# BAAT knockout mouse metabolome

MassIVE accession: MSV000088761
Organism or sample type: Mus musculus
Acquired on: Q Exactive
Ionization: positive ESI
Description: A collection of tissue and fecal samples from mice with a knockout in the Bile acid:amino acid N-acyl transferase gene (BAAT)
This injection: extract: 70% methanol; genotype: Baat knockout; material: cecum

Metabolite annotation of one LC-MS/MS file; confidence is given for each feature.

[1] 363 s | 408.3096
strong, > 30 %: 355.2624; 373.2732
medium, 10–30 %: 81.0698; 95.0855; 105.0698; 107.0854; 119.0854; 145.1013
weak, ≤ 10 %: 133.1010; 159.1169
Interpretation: Main product ions: 373.2732 C24H37O3+, 355.2624 C24H35O2+, 145.1013 C11H13+, 107.0854 C8H11+, 105.0698 C8H9+, 81.0698 C6H9+. Composition C24H42NO4+; not identified further. (p = 1.00).
Structure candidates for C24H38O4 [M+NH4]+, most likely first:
  Apocholic acid, CC(CCC(=O)O)C1CCC2=C3CCC4CC(O)CCC4(C)C3CC(O)C21C 37%
  7alpha-hydroxy-3-oxo-5beta-cholan-24-oate, CC(CCC(=O)O)C1CCC2C3C(O)CC4CC(=O)CCC4(C)C3CCC12C 7%
  none of these 56%

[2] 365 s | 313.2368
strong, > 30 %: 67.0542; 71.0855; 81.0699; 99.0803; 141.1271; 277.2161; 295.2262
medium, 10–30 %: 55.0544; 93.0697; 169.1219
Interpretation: Fragment formulas: 295.2262 C18H31O3+, 277.2161 C18H29O2+, 71.0855 C5H11+, 67.0542 C5H7+. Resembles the [M+H]+ spectrum of FA 18:2;O (m/z 297.2424); the precursor differs by +O. So [M+H]+ of C18H32O4. The link is tentative.

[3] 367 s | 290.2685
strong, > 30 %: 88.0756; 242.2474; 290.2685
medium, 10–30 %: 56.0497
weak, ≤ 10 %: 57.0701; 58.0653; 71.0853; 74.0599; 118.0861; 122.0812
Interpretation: Main product ions: 242.2474 C15H32NO+, 88.0756 C4H10NO+, 74.0599 C3H8NO+, 56.0497 C3H6N+. Composition C16H36NO3+; not identified further. (p = 0.99)

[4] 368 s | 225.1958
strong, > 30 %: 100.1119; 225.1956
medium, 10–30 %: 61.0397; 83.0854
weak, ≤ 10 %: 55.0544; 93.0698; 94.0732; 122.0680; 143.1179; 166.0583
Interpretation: Fragment formulas: 143.1179 C7H15N2O+, 100.1119 C6H14N+, 83.0854 C6H11+. [M+H]+ of C13H24N2O: Dicyclohexylurea, O=C(NC1CCCCC1)NC1CCCCC1. (p = 0.96).
Structure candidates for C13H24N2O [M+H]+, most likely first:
  Dicyclohexylurea, O=C(NC1CCCCC1)NC1CCCCC1 96%
  none of these 4%

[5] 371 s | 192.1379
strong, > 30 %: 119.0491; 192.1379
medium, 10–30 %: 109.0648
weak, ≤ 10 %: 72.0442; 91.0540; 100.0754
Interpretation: Peaks explained: 119.0491 C8H7O+, 109.0648 C7H9O+, 100.0754 C5H10NO+, 91.0540 C7H7+, 72.0442 C3H6NO+. C12H17NO, seen as [M+H]+. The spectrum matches DEET, CCN(CC)C(=O)c1cccc(C)c1 (MSI level 2).

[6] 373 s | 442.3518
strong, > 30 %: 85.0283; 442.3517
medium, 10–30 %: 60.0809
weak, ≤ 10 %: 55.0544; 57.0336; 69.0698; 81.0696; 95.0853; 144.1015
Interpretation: [M+H]+ of CAR 18:1;O, C25H47NO5 (rule-based lipid annotation). The places of the oxygens and of any double bond are not determined.

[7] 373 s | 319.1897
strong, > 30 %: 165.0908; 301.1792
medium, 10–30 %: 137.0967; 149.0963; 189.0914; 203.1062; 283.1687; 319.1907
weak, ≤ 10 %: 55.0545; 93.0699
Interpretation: Assigned ions: 301.1792 C19H25O3+, 283.1687 C19H23O2+, 203.1062 C13H15O2+, 165.0908 C10H13O2+, 149.0963 C10H13O+, 137.0967 C9H13O+. Composition C19H27O4+; not identified further. (p = 1.00)

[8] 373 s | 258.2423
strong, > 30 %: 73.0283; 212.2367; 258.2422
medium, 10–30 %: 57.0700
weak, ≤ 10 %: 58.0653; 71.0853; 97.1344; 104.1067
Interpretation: Peaks explained: 212.2367 C14H30N+, 73.0283 C3H5O2+. Ion C15H32NO2+, likely [M+H]+ of C15H31NO2; structure open. (p = 0.85)

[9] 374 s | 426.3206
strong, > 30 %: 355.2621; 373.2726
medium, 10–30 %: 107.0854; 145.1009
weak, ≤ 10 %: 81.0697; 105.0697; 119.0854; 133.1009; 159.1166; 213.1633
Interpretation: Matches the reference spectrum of cholic acid. Formula C24H40O5, ion [M+NH4]+, structure CC(CCC(=O)O)C1CCC2C3C(O)CC4CC(O)CCC4(C)C3CC(O)C12C.

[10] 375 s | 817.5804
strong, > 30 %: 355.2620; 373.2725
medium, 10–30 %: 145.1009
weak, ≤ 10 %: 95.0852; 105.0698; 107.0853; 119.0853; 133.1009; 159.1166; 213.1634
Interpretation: Peaks explained: 373.2725 C24H37O3+, 355.2620 C24H35O2+. Composition C48H81O10+; not identified further. (p = 1.00).
Structure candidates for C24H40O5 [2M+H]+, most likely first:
  Muricholic acid, CC(CCC(=O)O)C1CCC2C3C(O)C(O)C4CC(O)CCC4(C)C3CCC12C 30%
  3a,4b,7a-trihydroxy-5b-cholanoic acid, CC(CCC(=O)O)C1CCC2C3C(O)CC4C(O)C(O)CCC4(C)C3CCC12C 3%
  none of these 67%

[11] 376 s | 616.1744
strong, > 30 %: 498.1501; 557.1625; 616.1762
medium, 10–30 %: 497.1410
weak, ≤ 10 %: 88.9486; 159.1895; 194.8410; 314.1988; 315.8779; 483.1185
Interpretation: Unassigned.

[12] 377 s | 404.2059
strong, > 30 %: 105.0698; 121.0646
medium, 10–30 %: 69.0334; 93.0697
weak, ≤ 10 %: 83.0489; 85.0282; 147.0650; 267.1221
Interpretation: Peaks explained: 121.0646 C8H9O+, 105.0698 C8H9+, 93.0697 C7H9+. Ion C22H30NO6+, likely [M+NH4]+ of C22H26O6; structure open. (p = 0.97).
Structure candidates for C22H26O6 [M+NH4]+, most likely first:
  Cc1ccc(C2OC3COC(c4ccc(C)cc4)OC3C(C(O)CO)O2)cc1 47%
  Cc1ccc(C2OCC(C(O)C(O)C3COC(c4ccc(C)cc4)O3)O2)cc1 9%
  Cc1ccccc1C1OC2COC(c3ccccc3C)OC2C(C(O)CO)O1 4%
  Cc1ccc(C2OCC(C3OC(c4ccc(C)cc4)OC3C(O)CO)O2)cc1 3%
  none of these 37%

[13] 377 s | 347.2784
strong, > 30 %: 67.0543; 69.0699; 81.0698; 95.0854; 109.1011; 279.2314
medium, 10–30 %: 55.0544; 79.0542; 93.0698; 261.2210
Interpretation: Main product ions: 279.2314 C18H31O2+, 95.0854 C7H11+, 81.0698 C6H9+. Ion C19H39O5+, likely [M+H]+ of C19H38O5; structure open. (p = 0.96).
Structure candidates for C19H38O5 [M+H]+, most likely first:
  methyl (9S,12S,13S)-9,12,13-trihydroxyoctadecanoate, CCCCCC(O)C(O)CCC(O)CCCCCCCC(=O)OC 30%
  methyl 9,10,13-trihydroxyoctadecanoate, CCCCCC(O)CCC(O)C(O)CCCCCCCC(=O)OC 5%
  methyl 9,10,12-trihydroxyoctadecanoate, CCCCCCC(O)CC(O)C(O)CCCCCCCC(=O)OC 3%
  CCCCCC(O)C(O)CC(O)CCCCCCCCC(=O)OC (in silico) 3%
  none of these 59%

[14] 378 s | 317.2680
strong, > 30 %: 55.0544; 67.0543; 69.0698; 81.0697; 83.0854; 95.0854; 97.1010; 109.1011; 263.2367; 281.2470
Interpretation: Main product ions: 97.1010 C7H13+, 83.0854 C6H11+, 69.0698 C5H9+. Ion C18H37O4+, likely [M+H]+ of C18H36O4; structure open. (p = 0.95)

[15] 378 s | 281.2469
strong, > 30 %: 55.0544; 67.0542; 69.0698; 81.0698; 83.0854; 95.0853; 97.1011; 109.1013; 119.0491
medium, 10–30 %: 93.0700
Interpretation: Main product ions: 81.0698 C6H9+, 69.0698 C5H9+, 55.0544 C4H7+. Composition C18H33O2+; not identified further. Class: Fatty Acyls. (p = 1.00)

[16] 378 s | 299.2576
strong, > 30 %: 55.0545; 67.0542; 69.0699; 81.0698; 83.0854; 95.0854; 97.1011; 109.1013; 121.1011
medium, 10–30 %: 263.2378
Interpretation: Main product ions: 97.1011 C7H13+, 95.0854 C7H11+, 83.0854 C6H11+, 81.0698 C6H9+, 69.0699 C5H9+, 55.0545 C4H7+. Composition C18H35O3+; not identified further. (p = 1.00)

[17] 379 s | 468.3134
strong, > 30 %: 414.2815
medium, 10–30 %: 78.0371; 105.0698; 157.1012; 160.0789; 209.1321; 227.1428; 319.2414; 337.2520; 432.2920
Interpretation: Assigned ions: 432.2920 C26H42NO2S+, 414.2815 C26H40NOS+, 337.2520 C24H33O+, 78.0371 C2H8NS+. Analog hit: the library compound | CC(CCC(=O)OCCN)C1CCC2C3C(O)CC4CC(O)CCC4(C)C3CC(O)C12C | [M+H]+ | delta +15.9772 | +S -O. That gives C26H45NO4S ([M+H]+). The link is tentative.

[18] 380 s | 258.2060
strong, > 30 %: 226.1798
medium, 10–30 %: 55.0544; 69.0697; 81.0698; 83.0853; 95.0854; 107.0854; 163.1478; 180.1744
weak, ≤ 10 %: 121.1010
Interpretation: Fragments: 226.1798 C13H24NO2+, 180.1744 C12H22N+, 163.1478 C12H19+, 95.0854 C7H11+, 83.0853 C6H11+, 81.0698 C6H9+. Ion C14H28NO3+, likely [M+H]+ of C14H27NO3; structure open. (p = 0.96).
Structure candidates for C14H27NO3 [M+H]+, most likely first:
  COC(=O)CCCCCCCCCCCC(N)=O (in silico) 9%
  14-amino-14-oxotetradecanoic acid, NC(=O)CCCCCCCCCCCCC(=O)O (in silico) 3%
  none of these 88%

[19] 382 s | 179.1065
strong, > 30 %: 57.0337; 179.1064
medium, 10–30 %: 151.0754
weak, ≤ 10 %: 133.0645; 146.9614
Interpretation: Assigned ions: 151.0754 C9H11O2+, 133.0645 C9H9O+, 57.0337 C3H5O+. Ion C11H15O2+, likely [M+H]+ of C11H14O2; structure open. (p = 0.97).
Structure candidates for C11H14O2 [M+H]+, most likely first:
  1-(4-ethoxyphenyl)propan-1-one, CCOc1ccc(C(=O)CC)cc1 19%
  5-phenylvaleric acid, O=C(O)CCCCc1ccccc1 5%
  none of these 76%

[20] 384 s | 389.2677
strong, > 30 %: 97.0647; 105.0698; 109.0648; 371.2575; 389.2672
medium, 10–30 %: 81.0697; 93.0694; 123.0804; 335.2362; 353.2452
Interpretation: Fragment formulas: 371.2575 C24H35O3+, 335.2362 C24H31O+, 109.0648 C7H9O+, 105.0698 C8H9+, 97.0647 C6H9O+, 81.0697 C6H9+. Composition C24H37O4+; not identified further. (p = 1.00)

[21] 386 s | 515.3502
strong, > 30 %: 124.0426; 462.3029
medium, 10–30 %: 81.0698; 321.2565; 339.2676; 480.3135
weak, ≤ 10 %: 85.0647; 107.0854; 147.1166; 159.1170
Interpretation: Fragments: 480.3135 C27H46NO4S+, 462.3029 C27H44NO3S+, 339.2676 C24H35O+, 124.0426 C3H10NO2S+. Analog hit: Taurochenodeoxycholic acid | CC(CCC(=O)NCCS(=O)(=O)O)C1CCC2C3C(O)CC4CC(O)CCC4(C)C3CCC12C | [M+NH4]+ | delta -1.9793 | +CH2 -O. Likely C27H47NO5S, observed as [M+NH4]+. The scaffold is a hypothesis.

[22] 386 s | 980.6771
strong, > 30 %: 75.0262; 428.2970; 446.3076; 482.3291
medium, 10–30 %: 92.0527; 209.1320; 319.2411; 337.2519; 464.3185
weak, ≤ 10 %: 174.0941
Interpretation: Ion C54H98N3O8S2+, likely [2M+NH4]+ of C27H47NO4S; structure open. This ion alone may not settle the call. (p = 0.92)

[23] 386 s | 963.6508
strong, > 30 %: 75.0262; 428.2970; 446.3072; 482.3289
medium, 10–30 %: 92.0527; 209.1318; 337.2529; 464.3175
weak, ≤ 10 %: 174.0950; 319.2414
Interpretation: Peaks explained: 446.3072 C27H44NO2S+, 428.2970 C27H42NOS+, 75.0262 C3H7S+. Composition C54H95N2O8S2+; not identified further. (p = 0.92).
Structure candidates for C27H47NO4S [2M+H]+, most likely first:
  CSCCNC(=O)CCC(C)C1CCC2C3C(O)CC4CC(O)CCC4(C)C3CC(O)C12C 30%
  CSCCNC(=O)CCC(C)C1CCC2C3C(O)C(O)C4CC(O)CCC4(C)C3CCC12C 6%
  none of these 64%

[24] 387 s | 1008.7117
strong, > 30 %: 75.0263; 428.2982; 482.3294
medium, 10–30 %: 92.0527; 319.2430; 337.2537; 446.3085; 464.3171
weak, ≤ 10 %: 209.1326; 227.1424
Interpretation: Unassigned.

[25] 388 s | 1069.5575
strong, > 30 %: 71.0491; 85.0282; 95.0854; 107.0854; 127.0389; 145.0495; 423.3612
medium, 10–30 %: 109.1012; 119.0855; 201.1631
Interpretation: Peaks explained: 423.3612 C30H47O+, 95.0854 C7H11+, 85.0282 C4H5O2+. [M+H]+ of C54H84O21: Soyasaponin bg, CC1=C(O)C(=O)CC(OC2CC(C)(C)CC3C4=CCC5C6(C)CCC(OC7OC(C(=O)O)C(O)C(O)C7OC7OC(CO)C(O)C(O)C7OC7OC(C)C(O)C(O)C7O)C(C)(CO)C6CCC5(C)C4(C)CCC23C)O1, or an isomer much like it. (p = 0.91).
Structure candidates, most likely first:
  Soyasaponin bg, CC1=C(O)C(=O)CC(OC2CC(C)(C)CC3C4=CCC5C6(C)CCC(OC7OC(C(=O)O)C(O)C(O)C7OC7OC(CO)C(O)C(O)C7OC7OC(C)C(O)C(O)C7O)C(C)(CO)C6CCC5(C)C4(C)CCC23C)O1 as [M+H]+ 22%
  Primulic acid, CC1OC(OC2C(OC3CCC4(C)C(CCC5(C)C4CC=C4C6CC(C)(C)CCC6(CO)C(O)CC45C)C3(C)C)OC(C(=O)O)C(OC3OC(COC4OC(CO)C(O)C(O)C4O)C(O)C(O)C3O)C2O)C(O)C(O)C1O as [M+H-2H2O]+ 3%
  none of these 75%

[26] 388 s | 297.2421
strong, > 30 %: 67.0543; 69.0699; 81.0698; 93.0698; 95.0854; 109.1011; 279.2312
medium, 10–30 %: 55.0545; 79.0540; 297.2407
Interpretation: Main product ions: 279.2312 C18H31O2+, 95.0854 C7H11+, 81.0698 C6H9+, 67.0543 C5H7+. Composition C18H33O3+; not identified further. (p = 1.00)

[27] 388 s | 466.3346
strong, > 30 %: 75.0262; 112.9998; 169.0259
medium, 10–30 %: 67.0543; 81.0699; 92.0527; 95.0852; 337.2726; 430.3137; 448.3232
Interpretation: Peaks explained: 430.3137 C27H44NOS+, 75.0262 C3H7S+. Ion C27H48NO3S+, likely [M+H]+ of C27H47NO3S; structure open. (p = 0.98).
Structure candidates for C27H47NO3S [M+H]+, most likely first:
  CSCCNC(=O)CCC(C)C1CCC2C3C(O)CC4CC(O)CCC4(C)C3CCC12C 22%
  CSCCNC(=O)CCC(C)C1CCC2C3CCC4CC(O)CCC4(C)C3CC(O)C12C 16%
  CSCCNC(=O)CCC(C)C1CCC2C3CC(O)C4CC(O)CCC4(C)C3CCC12C (in silico) 8%
  none of these 54%

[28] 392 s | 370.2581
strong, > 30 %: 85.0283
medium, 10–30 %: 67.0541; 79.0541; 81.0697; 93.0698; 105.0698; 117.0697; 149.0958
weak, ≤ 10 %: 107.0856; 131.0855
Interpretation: Main product ions: 105.0698 C8H9+, 93.0698 C7H9+, 85.0283 C4H5O2+, 81.0697 C6H9+, 79.0541 C6H7+, 67.0541 C5H7+. Lipid: CAR 13:2;O (C20H35NO5, [M+H]+).

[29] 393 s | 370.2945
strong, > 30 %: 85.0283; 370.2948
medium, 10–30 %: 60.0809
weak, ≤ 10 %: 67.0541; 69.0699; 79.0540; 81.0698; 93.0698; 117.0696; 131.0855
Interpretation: Assigned ions: 85.0283 C4H5O2+, 81.0698 C6H9+, 60.0809 C3H10N+. [M+H]+ of CAR 14:1, C21H39NO4 (rule-based lipid annotation).

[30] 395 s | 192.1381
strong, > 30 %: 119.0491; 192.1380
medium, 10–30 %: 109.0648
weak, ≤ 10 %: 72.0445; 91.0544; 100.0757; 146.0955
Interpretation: Assigned ions: 146.0955 C10H12N+, 119.0491 C8H7O+, 109.0648 C7H9O+, 100.0757 C5H10NO+, 91.0544 C7H7+, 72.0445 C3H6NO+. Composition C12H18NO+; not identified further. (p = 1.00)

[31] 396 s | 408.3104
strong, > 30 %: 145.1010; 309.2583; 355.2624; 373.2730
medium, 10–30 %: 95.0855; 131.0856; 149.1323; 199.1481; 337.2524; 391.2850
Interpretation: Assigned ions: 391.2850 C24H39O4+, 373.2730 C24H37O3+, 355.2624 C24H35O2+, 309.2583 C23H33+, 145.1010 C11H13+, 95.0855 C7H11+. [M+NH4]+ of 12-Ketolithocholic acid (C24H38O4); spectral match. CC(CCC(=O)O)C1CCC2C3CCC4CC(O)CCC4(C)C3CC(=O)C12C

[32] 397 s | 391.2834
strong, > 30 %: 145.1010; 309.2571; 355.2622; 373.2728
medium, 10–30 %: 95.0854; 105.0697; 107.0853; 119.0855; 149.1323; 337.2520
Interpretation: Neutral losses: H2O (water) to 373.2728, H4O2 (two waters) to 355.2622. [M+H]+ of 12-Ketolithocholic acid (C24H38O4); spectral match. C1C(O)CCC2(C)C1CCC1C2CC(=O)C2(C)C(C(C)CCC(=O)O)CCC12 May be an in-source fragment of 31.

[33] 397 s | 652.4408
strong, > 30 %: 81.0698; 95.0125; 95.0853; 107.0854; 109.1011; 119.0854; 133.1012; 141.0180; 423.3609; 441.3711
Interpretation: Peaks explained: 441.3711 C30H49O2+, 423.3609 C30H47O+, 141.0180 C6H5O4+. Ion C36H62NO9+, likely [M+NH4]+ of C36H58O9; structure open. (p = 0.95)

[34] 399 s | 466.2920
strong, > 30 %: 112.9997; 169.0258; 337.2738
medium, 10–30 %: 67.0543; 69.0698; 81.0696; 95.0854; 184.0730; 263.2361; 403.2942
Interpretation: Main product ions: 337.2738 C21H37O3+, 169.0258 C4H10O5P+, 112.9997 CH6O4P+. Composition C22H45NO7P+; not identified further. Class: Glycerophospholipids. (p = 1.00)

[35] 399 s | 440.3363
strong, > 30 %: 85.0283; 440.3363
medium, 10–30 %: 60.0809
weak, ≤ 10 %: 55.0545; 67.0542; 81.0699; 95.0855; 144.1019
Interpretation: Peaks explained: 85.0283 C4H5O2+, 67.0542 C5H7+, 60.0809 C3H10N+. Lipid: CAR 18:2;O (C25H45NO5, [M+H]+). Only the carbons, unsaturation and extra oxygens of the chain are known.

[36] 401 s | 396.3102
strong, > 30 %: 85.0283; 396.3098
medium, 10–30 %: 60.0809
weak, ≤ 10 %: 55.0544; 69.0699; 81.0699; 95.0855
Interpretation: Main product ions: 95.0855 C7H11+, 85.0283 C4H5O2+, 81.0699 C6H9+, 69.0699 C5H9+, 60.0809 C3H10N+, 55.0544 C4H7+. Composition C23H42NO4+; not identified further. Class: Fatty Acyls. (p = 1.00)

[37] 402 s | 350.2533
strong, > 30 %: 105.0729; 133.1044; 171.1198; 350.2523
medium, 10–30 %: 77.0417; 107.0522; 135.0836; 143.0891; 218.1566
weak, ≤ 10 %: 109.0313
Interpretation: Unassigned.

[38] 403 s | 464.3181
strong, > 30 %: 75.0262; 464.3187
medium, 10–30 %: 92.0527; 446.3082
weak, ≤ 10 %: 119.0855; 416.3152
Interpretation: Level 3: related to the [M+H]+ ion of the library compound, CSCCNC1CCC2(C)C(C1)CC(O)C1C2CC(O)C2(C)C(C(C)CCC(=O)O)CCC12, with -H2O (-18.0106 Da). That gives C27H46NO3S+. Reads as water lost: an anhydro form, or an in-source dehydration ion of the same compound. The scaffold is a hypothesis.
